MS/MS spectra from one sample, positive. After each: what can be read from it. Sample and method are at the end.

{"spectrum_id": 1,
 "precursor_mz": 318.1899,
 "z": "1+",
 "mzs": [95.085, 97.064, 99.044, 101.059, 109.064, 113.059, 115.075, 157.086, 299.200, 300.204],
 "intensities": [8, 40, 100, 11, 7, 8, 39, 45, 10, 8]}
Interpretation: Ion C15H28NO6+, likely [M+NH4]+ of C15H24O6; structure open. (p = 0.92). RT = 5.0 min.
Peak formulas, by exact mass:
157.086 C8H13O3+
115.075 C6H11O2+
113.059 C6H9O2+
109.064 C7H9O+
101.059 C5H9O2+
99.044 C5H7O2+
97.064 C6H9O+
95.085 C7H11+

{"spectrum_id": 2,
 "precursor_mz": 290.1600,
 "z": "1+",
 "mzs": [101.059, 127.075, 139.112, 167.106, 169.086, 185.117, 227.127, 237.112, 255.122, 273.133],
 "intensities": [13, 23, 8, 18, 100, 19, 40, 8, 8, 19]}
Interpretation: Ion C13H24NO6+, likely [M+NH4]+ of C13H20O6; structure open. (p = 0.91). RT = 0.8 min.
Chance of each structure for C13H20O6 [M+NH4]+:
6,8-dioxotridecanedioic acid, O=C(O)CCCCC(=O)CC(=O)CCCCC(=O)O: 5%
CCC1CC(=O)OC(C)CC(=O)OC(C)CC(=O)O1: 3%
CC(C)(CC(=O)CC(=O)CC(C)(C)C(=O)O)C(=O)O (in silico): 3%
none of these: 89%
Peak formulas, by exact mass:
273.133 C13H21O6+
255.122 C13H19O5+
237.112 C13H17O4+
227.127 C12H19O4+
185.117 C10H17O3+
169.086 C9H13O3+
167.106 C10H15O2+
139.112 C9H15O+
127.075 C7H11O2+
101.059 C5H9O2+

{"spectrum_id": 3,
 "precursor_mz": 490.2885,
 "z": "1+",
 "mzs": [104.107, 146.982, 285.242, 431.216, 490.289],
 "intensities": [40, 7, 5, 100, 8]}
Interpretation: Lipid LPC 14:0 (C22H46NO7P, [M+Na]+); chains and positions are not fixed. (p = 0.97). RT = 6.2 min.
Peak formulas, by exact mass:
490.289 C22H46NNaO7P+ (precursor)
431.216 C19H37NaO7P+
285.242 C17H33O3+
146.982 C2H5NaO4P+
104.107 C5H14NO+

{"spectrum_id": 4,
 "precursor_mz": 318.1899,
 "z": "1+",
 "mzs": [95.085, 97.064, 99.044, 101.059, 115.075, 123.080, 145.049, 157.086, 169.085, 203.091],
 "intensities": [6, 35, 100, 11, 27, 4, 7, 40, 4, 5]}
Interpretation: Ion formula C15H28NO6+; adduct and structure open. (p = 0.99). RT = 0.3 min.
Peak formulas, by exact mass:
203.091 C9H15O5+
169.085 C9H13O3+
157.086 C8H13O3+
145.049 C6H9O4+
123.080 C8H11O+
115.075 C6H11O2+
101.059 C5H9O2+
99.044 C5H7O2+
97.064 C6H9O+
95.085 C7H11+

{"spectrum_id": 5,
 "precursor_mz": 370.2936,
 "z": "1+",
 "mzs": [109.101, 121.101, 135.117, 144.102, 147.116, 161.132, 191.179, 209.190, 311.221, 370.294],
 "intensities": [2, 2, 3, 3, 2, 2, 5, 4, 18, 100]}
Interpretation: Ion formula C21H40NO4+; adduct and structure open. Likely class: Fatty Acyls. (p = 1.00). RT = 5.1 min.
Peak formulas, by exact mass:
370.294 C21H40NO4+ (precursor)
311.221 C18H31O4+
209.190 C14H25O+
191.179 C14H23+
161.132 C12H17+
147.116 C11H15+
144.102 C7H14NO2+
135.117 C10H15+
121.101 C9H13+
109.101 C8H13+

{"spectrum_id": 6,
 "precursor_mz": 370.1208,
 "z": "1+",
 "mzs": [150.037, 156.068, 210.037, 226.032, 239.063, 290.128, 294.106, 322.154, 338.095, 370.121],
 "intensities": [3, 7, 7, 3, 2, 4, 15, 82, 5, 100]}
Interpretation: Formula only (level 4): C19H19N3O3S, [M+H]+. RT = 3.3 min.
Peak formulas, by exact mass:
370.121 C19H20N3O3S+ (precursor)
338.095 C18H16N3O2S+
322.154 C19H20N3O2+
294.106 C17H16N3S+
290.128 C18H16N3O+
210.037 C13H8NS+

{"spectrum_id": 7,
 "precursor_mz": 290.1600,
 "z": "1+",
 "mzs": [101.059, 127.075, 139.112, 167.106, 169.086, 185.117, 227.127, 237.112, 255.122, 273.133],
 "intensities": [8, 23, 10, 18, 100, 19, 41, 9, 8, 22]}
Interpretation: Ion C13H24NO6+, likely [M+NH4]+ of C13H20O6; structure open. (p = 0.91). RT = 0.4 min.
Chance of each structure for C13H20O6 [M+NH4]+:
6,8-dioxotridecanedioic acid, O=C(O)CCCCC(=O)CC(=O)CCCCC(=O)O: 5%
CCC1CC(=O)OC(C)CC(=O)OC(C)CC(=O)O1: 3%
CC(C)(CC(=O)CC(=O)CC(C)(C)C(=O)O)C(=O)O (in silico): 3%
none of these: 89%
Peak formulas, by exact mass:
273.133 C13H21O6+
255.122 C13H19O5+
237.112 C13H17O4+
227.127 C12H19O4+
185.117 C10H17O3+
169.086 C9H13O3+
167.106 C10H15O2+
139.112 C9H15O+
127.075 C7H11O2+
101.059 C5H9O2+

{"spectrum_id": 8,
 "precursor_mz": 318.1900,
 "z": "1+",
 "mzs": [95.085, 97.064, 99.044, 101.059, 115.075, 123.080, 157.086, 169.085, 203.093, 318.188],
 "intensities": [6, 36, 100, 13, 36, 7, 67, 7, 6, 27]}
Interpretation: Ion formula C15H28NO6+; adduct and structure open. (p = 0.99). RT = 2.1 min.
Peak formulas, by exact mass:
318.188 C15H28NO6+ (precursor)
169.085 C9H13O3+
157.086 C8H13O3+
123.080 C8H11O+
115.075 C6H11O2+
101.059 C5H9O2+
99.044 C5H7O2+
97.064 C6H9O+
95.085 C7H11+

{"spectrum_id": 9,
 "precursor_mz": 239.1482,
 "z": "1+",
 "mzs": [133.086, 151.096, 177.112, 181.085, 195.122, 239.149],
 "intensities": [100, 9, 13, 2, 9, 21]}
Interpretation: pentaethylene glycol, OCCOCCOCCOCCOCCO; C10H22O6, [M+H]+. No standard was run. Likely class: Organooxygen compounds. (p = 0.93). RT = 2.4 min.
Chance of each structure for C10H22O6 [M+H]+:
pentaethylene glycol, OCCOCCOCCOCCOCCO: 93%
none of these: 7%
Peak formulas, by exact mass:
239.149 C10H23O6+ (precursor)
195.122 C8H19O5+
177.112 C8H17O4+
151.096 C6H15O4+
133.086 C6H13O3+

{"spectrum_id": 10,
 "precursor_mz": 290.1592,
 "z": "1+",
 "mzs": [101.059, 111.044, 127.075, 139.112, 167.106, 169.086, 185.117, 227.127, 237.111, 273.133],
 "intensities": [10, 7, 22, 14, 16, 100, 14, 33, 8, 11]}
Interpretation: Ion C13H24NO6+, likely [M+NH4]+ of C13H20O6; structure open. (p = 0.92). RT = 1.6 min.
Chance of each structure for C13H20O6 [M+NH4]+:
6,8-dioxotridecanedioic acid, O=C(O)CCCCC(=O)CC(=O)CCCCC(=O)O: 5%
CCC1CC(=O)OC(C)CC(=O)OC(C)CC(=O)O1: 3%
CC(C)(CC(=O)CC(=O)CC(C)(C)C(=O)O)C(=O)O (in silico): 3%
none of these: 89%
Peak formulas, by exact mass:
273.133 C13H21O6+
237.111 C13H17O4+
227.127 C12H19O4+
185.117 C10H17O3+
169.086 C9H13O3+
167.106 C10H15O2+
139.112 C9H15O+
127.075 C7H11O2+
111.044 C6H7O2+
101.059 C5H9O2+

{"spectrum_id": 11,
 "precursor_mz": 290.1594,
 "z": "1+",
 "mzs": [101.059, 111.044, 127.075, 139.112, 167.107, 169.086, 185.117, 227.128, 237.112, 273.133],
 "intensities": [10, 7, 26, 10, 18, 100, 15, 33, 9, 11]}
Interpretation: Ion C13H24NO6+, likely [M+NH4]+ of C13H20O6; structure open. (p = 0.91). RT = 0.6 min.
Chance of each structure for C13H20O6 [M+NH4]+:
6,8-dioxotridecanedioic acid, O=C(O)CCCCC(=O)CC(=O)CCCCC(=O)O: 5%
CCC1CC(=O)OC(C)CC(=O)OC(C)CC(=O)O1: 3%
CC(C)(CC(=O)CC(=O)CC(C)(C)C(=O)O)C(=O)O (in silico): 3%
none of these: 89%
Peak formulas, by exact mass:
273.133 C13H21O6+
237.112 C13H17O4+
227.128 C12H19O4+
185.117 C10H17O3+
169.086 C9H13O3+
167.107 C10H15O2+
139.112 C9H15O+
127.075 C7H11O2+
111.044 C6H7O2+
101.059 C5H9O2+

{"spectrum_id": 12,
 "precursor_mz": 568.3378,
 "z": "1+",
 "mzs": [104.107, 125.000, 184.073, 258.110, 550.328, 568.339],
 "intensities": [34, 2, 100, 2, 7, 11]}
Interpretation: Lipid: LPC 22:6 (C30H50NO7P, [M+H]+). Double-bond position and branching are not determined. RT = 6.4 min.
Peak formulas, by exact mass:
568.339 C30H51NO7P+ (precursor)
550.328 C30H49NO6P+
184.073 C5H15NO4P+
104.107 C5H14NO+

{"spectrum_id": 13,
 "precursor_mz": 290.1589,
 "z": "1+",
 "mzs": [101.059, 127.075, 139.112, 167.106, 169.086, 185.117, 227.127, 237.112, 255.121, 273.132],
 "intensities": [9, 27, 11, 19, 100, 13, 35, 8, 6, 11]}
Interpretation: Ion formula C13H24NO6+; adduct and structure open. (p = 0.99). RT = 1.8 min.
Peak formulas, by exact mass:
273.132 C13H21O6+
255.121 C13H19O5+
237.112 C13H17O4+
227.127 C12H19O4+
185.117 C10H17O3+
169.086 C9H13O3+
167.106 C10H15O2+
139.112 C9H15O+
127.075 C7H11O2+
101.059 C5H9O2+

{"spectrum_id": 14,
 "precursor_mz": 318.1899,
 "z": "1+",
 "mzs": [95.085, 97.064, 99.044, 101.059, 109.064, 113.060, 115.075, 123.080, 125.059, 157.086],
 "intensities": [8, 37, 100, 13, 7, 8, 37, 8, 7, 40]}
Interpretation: Ion C15H28NO6+, likely [M+NH4]+ of C15H24O6; structure open. (p = 0.93). RT = 1.9 min.
Peak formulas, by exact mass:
157.086 C8H13O3+
125.059 C7H9O2+
123.080 C8H11O+
115.075 C6H11O2+
113.060 C6H9O2+
109.064 C7H9O+
101.059 C5H9O2+
99.044 C5H7O2+
97.064 C6H9O+
95.085 C7H11+

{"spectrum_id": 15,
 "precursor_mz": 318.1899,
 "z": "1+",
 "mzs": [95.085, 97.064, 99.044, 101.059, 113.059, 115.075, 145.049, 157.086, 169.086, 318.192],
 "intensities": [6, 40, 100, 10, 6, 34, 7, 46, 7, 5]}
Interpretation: Ion C15H28NO6+, likely [M+NH4]+ of C15H24O6; structure open. (p = 0.93). RT = 0.7 min.
Peak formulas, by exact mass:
318.192 C15H28NO6+ (precursor)
169.086 C9H13O3+
157.086 C8H13O3+
145.049 C6H9O4+
115.075 C6H11O2+
113.059 C6H9O2+
101.059 C5H9O2+
99.044 C5H7O2+
97.064 C6H9O+
95.085 C7H11+

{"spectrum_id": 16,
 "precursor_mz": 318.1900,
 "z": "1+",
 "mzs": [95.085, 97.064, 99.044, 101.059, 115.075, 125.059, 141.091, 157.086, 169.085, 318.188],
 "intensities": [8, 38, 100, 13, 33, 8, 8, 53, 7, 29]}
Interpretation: Ion formula C15H28NO6+; adduct and structure open. (p = 0.99). RT = 5.5 min.
Peak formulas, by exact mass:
318.188 C15H28NO6+ (precursor)
169.085 C9H13O3+
157.086 C8H13O3+
141.091 C8H13O2+
125.059 C7H9O2+
115.075 C6H11O2+
101.059 C5H9O2+
99.044 C5H7O2+
97.064 C6H9O+
95.085 C7H11+

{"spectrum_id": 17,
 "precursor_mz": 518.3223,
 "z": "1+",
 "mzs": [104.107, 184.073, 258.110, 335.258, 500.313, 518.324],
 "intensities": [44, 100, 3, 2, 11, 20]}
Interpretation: LPC 18:3, C26H48NO7P, [M+H]+; lysophosphatidylcholine by its class-specific fragments. RT = 6.1 min.
Peak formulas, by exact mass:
518.324 C26H49NO7P+ (precursor)
500.313 C26H47NO6P+
184.073 C5H15NO4P+
104.107 C5H14NO+

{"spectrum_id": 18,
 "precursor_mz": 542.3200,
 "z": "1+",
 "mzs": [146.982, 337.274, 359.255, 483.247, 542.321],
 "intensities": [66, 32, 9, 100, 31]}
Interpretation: Ion C26H50NNaO7P+, likely [M+Na]+ of C26H50NO7P; structure open. (p = 0.96). RT = 6.5 min.
Peak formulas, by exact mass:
542.321 C26H50NNaO7P+ (precursor)
483.247 C23H41NaO7P+
359.255 C21H36NaO3+
337.274 C21H37O3+
146.982 C2H5NaO4P+

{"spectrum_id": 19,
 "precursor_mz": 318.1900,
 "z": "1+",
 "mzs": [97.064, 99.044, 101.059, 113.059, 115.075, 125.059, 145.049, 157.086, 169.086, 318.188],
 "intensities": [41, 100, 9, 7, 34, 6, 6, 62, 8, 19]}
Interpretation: Ion formula C15H28NO6+; adduct and structure open. (p = 0.99). RT = 4.1 min.
Peak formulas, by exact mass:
318.188 C15H28NO6+ (precursor)
169.086 C9H13O3+
157.086 C8H13O3+
145.049 C6H9O4+
125.059 C7H9O2+
115.075 C6H11O2+
113.059 C6H9O2+
101.059 C5H9O2+
99.044 C5H7O2+
97.064 C6H9O+

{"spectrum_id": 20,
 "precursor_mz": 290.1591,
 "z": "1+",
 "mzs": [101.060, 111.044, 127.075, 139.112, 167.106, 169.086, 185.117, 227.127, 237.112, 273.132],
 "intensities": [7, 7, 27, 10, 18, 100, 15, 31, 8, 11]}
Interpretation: Ion formula C13H24NO6+; adduct and structure open. (p = 0.99). RT = 1.2 min.
Peak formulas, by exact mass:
273.132 C13H21O6+
237.112 C13H17O4+
227.127 C12H19O4+
185.117 C10H17O3+
169.086 C9H13O3+
167.106 C10H15O2+
139.112 C9H15O+
127.075 C7H11O2+
111.044 C6H7O2+
101.060 C5H9O2+

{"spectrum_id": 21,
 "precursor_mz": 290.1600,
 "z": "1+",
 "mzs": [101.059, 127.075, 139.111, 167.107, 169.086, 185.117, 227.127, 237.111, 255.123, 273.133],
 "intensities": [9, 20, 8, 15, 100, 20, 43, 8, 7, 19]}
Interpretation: Ion C13H24NO6+, likely [M+NH4]+ of C13H20O6; structure open. (p = 0.91). RT = 2.1 min.
Chance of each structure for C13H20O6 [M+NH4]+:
6,8-dioxotridecanedioic acid, O=C(O)CCCCC(=O)CC(=O)CCCCC(=O)O: 5%
CCC1CC(=O)OC(C)CC(=O)OC(C)CC(=O)O1: 3%
CC(C)(CC(=O)CC(=O)CC(C)(C)C(=O)O)C(=O)O (in silico): 3%
none of these: 89%
Peak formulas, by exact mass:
273.133 C13H21O6+
255.123 C13H19O5+
237.111 C13H17O4+
227.127 C12H19O4+
185.117 C10H17O3+
169.086 C9H13O3+
167.107 C10H15O2+
139.111 C9H15O+
127.075 C7H11O2+
101.059 C5H9O2+

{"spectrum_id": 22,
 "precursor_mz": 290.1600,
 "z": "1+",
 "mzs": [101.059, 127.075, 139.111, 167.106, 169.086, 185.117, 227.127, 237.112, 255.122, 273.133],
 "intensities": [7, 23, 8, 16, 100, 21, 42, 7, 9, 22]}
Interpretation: Ion C13H24NO6+, likely [M+NH4]+ of C13H20O6; structure open. (p = 0.91). RT = 1.0 min.
Chance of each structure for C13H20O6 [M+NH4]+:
6,8-dioxotridecanedioic acid, O=C(O)CCCCC(=O)CC(=O)CCCCC(=O)O: 5%
CCC1CC(=O)OC(C)CC(=O)OC(C)CC(=O)O1: 3%
CC(C)(CC(=O)CC(=O)CC(C)(C)C(=O)O)C(=O)O (in silico): 3%
none of these: 89%
Peak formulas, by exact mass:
273.133 C13H21O6+
255.122 C13H19O5+
237.112 C13H17O4+
227.127 C12H19O4+
185.117 C10H17O3+
169.086 C9H13O3+
167.106 C10H15O2+
139.111 C9H15O+
127.075 C7H11O2+
101.059 C5H9O2+

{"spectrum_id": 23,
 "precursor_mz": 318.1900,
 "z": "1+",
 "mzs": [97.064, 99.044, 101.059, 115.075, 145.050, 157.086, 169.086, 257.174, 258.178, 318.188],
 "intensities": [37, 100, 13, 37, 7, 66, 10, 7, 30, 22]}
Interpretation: Ion formula C15H28NO6+; adduct and structure open. (p = 0.99). RT = 3.2 min.
Peak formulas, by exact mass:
318.188 C15H28NO6+ (precursor)
257.174 C14H25O4+
169.086 C9H13O3+
157.086 C8H13O3+
145.050 C6H9O4+
115.075 C6H11O2+
101.059 C5H9O2+
99.044 C5H7O2+
97.064 C6H9O+

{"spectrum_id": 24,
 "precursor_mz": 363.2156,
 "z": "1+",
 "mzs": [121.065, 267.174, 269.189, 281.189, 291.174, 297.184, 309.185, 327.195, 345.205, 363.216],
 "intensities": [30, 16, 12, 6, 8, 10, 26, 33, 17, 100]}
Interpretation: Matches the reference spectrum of Hydrocortisone. Formula C21H30O5, ion [M+H]+, structure CC12CC(O)C3C(CCC4=CC(=O)CCC43C)C1CCC2(O)C(=O)CO. RT = 3.0 min.
Peak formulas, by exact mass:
363.216 C21H31O5+ (precursor)
345.205 C21H29O4+
327.195 C21H27O3+
309.185 C21H25O2+
297.184 C20H25O2+
291.174 C21H23O+
281.189 C20H25O+
269.189 C19H25O+
267.174 C19H23O+
121.065 C8H9O+

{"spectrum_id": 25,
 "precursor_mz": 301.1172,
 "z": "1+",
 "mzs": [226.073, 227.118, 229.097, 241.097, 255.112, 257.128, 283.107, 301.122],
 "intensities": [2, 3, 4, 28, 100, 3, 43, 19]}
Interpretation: Ion C16H17N2O4+, likely [M+H]+ of C16H16N2O4; structure open. (p = 0.86). RT = 2.3 min.
Chance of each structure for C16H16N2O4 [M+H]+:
C=CC1=C(C)C(=CC2=C(C)C(=CCC(=O)O)C(=O)N2)NC1=O (in silico): 5%
C=CC1=C(C)C(=O)NC1=CC1=C(C)C(=CCC(=O)O)C(=O)N1 (in silico): 5%
none of these: 90%
Peak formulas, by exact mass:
283.107 C16H15N2O3+
255.112 C15H15N2O2+
241.097 C14H13N2O2+

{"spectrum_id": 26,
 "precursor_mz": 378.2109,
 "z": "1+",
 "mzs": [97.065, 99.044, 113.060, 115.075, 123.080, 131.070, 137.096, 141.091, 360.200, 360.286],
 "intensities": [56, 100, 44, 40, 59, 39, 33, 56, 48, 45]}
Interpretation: Ion formula C17H32NO8+; adduct and structure open. (p = 0.91). RT = 4.8 min.
Peak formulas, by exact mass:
141.091 C8H13O2+
137.096 C9H13O+
131.070 C6H11O3+
123.080 C8H11O+
115.075 C6H11O2+
113.060 C6H9O2+
99.044 C5H7O2+
97.065 C6H9O+

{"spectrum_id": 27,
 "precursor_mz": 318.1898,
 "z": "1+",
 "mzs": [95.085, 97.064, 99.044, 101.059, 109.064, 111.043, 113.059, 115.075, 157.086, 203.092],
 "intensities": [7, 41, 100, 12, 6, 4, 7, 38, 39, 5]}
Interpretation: Ion C15H28NO6+, likely [M+NH4]+ of C15H24O6; structure open. (p = 0.93). RT = 0.9 min.
Peak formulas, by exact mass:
203.092 C9H15O5+
157.086 C8H13O3+
115.075 C6H11O2+
113.059 C6H9O2+
111.043 C6H7O2+
109.064 C7H9O+
101.059 C5H9O2+
99.044 C5H7O2+
97.064 C6H9O+
95.085 C7H11+

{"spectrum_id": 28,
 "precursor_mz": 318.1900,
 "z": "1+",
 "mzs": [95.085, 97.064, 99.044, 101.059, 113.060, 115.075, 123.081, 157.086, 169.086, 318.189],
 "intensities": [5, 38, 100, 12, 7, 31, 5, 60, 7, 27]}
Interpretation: Ion C15H28NO6+, likely [M+NH4]+ of C15H24O6; structure open. (p = 0.93). RT = 1.1 min.
Peak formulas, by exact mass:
318.189 C15H28NO6+ (precursor)
169.086 C9H13O3+
157.086 C8H13O3+
123.081 C8H11O+
115.075 C6H11O2+
113.060 C6H9O2+
101.059 C5H9O2+
99.044 C5H7O2+
97.064 C6H9O+
95.085 C7H11+

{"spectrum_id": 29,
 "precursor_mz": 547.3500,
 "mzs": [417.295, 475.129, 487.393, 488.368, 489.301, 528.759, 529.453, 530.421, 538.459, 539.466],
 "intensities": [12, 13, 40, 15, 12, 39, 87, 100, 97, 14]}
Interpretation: Unknown. RT = 5.8 min

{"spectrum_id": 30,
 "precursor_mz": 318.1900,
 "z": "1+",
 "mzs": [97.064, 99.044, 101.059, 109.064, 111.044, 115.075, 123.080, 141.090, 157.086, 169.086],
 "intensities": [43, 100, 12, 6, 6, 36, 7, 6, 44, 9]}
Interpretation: Ion C15H28NO6+, likely [M+NH4]+ of C15H24O6; structure open. (p = 0.93). RT = 1.7 min.
Peak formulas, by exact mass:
169.086 C9H13O3+
157.086 C8H13O3+
141.090 C8H13O2+
123.080 C8H11O+
115.075 C6H11O2+
111.044 C6H7O2+
109.064 C7H9O+
101.059 C5H9O2+
99.044 C5H7O2+
97.064 C6H9O+

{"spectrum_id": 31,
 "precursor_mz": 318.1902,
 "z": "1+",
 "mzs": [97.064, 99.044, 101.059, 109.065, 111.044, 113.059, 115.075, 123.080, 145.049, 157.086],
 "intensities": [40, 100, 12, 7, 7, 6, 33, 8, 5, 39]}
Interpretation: Ion C15H28NO6+, likely [M+NH4]+ of C15H24O6; structure open. (p = 0.93). RT = 0.1 min.
Peak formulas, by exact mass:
157.086 C8H13O3+
145.049 C6H9O4+
123.080 C8H11O+
115.075 C6H11O2+
113.059 C6H9O2+
111.044 C6H7O2+
109.065 C7H9O+
101.059 C5H9O2+
99.044 C5H7O2+
97.064 C6H9O+

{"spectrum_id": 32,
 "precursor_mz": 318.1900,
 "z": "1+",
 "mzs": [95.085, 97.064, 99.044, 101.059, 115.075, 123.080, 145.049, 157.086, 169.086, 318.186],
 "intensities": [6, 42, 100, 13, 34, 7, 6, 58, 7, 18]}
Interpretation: Ion C15H28NO6+, likely [M+NH4]+ of C15H24O6; structure open. (p = 0.93). RT = 3.6 min.
Peak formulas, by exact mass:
169.086 C9H13O3+
157.086 C8H13O3+
145.049 C6H9O4+
123.080 C8H11O+
115.075 C6H11O2+
101.059 C5H9O2+
99.044 C5H7O2+
97.064 C6H9O+
95.085 C7H11+

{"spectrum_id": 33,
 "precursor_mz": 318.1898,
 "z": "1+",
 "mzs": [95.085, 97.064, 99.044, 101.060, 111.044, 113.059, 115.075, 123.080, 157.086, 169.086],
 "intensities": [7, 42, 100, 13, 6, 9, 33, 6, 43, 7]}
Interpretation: Ion C15H28NO6+, likely [M+NH4]+ of C15H24O6; structure open. (p = 0.93). RT = 1.5 min.
Peak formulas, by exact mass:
169.086 C9H13O3+
157.086 C8H13O3+
123.080 C8H11O+
115.075 C6H11O2+
113.059 C6H9O2+
111.044 C6H7O2+
101.060 C5H9O2+
99.044 C5H7O2+
97.064 C6H9O+
95.085 C7H11+

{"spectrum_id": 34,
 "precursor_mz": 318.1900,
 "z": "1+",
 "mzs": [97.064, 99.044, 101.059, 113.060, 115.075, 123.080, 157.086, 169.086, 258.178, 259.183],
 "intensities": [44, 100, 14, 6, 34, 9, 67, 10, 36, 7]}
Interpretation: Ion C15H28NO6+, likely [M+NH4]+ of C15H24O6; structure open. (p = 0.91). RT = 3.5 min.
Peak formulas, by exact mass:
169.086 C9H13O3+
157.086 C8H13O3+
123.080 C8H11O+
115.075 C6H11O2+
113.060 C6H9O2+
101.059 C5H9O2+
99.044 C5H7O2+
97.064 C6H9O+

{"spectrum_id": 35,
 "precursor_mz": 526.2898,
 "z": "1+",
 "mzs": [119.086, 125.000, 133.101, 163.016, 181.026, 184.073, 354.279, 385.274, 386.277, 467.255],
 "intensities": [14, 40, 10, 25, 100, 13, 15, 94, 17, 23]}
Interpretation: Ion formula C27H45NO7P+; adduct and structure open. Likely class: Glycerophospholipids. (p = 1.00). RT = 6.6 min.
Peak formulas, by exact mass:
467.255 C25H40O6P+
385.274 C25H37O3+
354.279 C24H36NO+
184.073 C5H15NO4P+
181.026 C5H10O5P+
163.016 C5H8O4P+
133.101 C10H13+
125.000 C2H6O4P+
119.086 C9H11+

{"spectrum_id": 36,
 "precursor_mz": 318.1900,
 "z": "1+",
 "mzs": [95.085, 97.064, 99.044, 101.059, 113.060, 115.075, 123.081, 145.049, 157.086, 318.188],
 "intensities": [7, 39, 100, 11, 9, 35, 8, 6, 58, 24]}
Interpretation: Ion formula C15H28NO6+; adduct and structure open. (p = 0.99). RT = 0.5 min.
Peak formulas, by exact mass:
318.188 C15H28NO6+ (precursor)
157.086 C8H13O3+
145.049 C6H9O4+
123.081 C8H11O+
115.075 C6H11O2+
113.060 C6H9O2+
101.059 C5H9O2+
99.044 C5H7O2+
97.064 C6H9O+
95.085 C7H11+

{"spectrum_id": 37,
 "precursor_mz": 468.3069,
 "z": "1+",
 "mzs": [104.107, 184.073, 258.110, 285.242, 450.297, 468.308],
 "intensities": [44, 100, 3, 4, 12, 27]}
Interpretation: [M+H]+ of LPC 14:0, C22H46NO7P (rule-based lipid annotation). The spectrum gives chain length, not branching or attachment site. RT = 6.2 min.
Peak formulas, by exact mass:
468.308 C22H47NO7P+ (precursor)
450.297 C22H45NO6P+
184.073 C5H15NO4P+
104.107 C5H14NO+

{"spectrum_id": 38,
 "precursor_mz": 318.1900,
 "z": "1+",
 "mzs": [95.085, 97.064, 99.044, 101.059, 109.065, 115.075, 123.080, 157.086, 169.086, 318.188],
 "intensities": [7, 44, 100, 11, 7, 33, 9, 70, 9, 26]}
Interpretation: Ion C15H28NO6+, likely [M+NH4]+ of C15H24O6; structure open. (p = 0.93). RT = 3.0 min.
Peak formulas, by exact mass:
318.188 C15H28NO6+ (precursor)
169.086 C9H13O3+
157.086 C8H13O3+
123.080 C8H11O+
115.075 C6H11O2+
109.065 C7H9O+
101.059 C5H9O2+
99.044 C5H7O2+
97.064 C6H9O+
95.085 C7H11+

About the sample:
Mass spectrometer: LTQ Velos ETD
Study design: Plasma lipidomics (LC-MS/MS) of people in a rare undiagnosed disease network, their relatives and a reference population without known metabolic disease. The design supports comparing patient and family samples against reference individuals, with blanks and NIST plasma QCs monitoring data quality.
Run type: pooled QC
Method: LC-MS/MS lipidomics positive mode
Dataset: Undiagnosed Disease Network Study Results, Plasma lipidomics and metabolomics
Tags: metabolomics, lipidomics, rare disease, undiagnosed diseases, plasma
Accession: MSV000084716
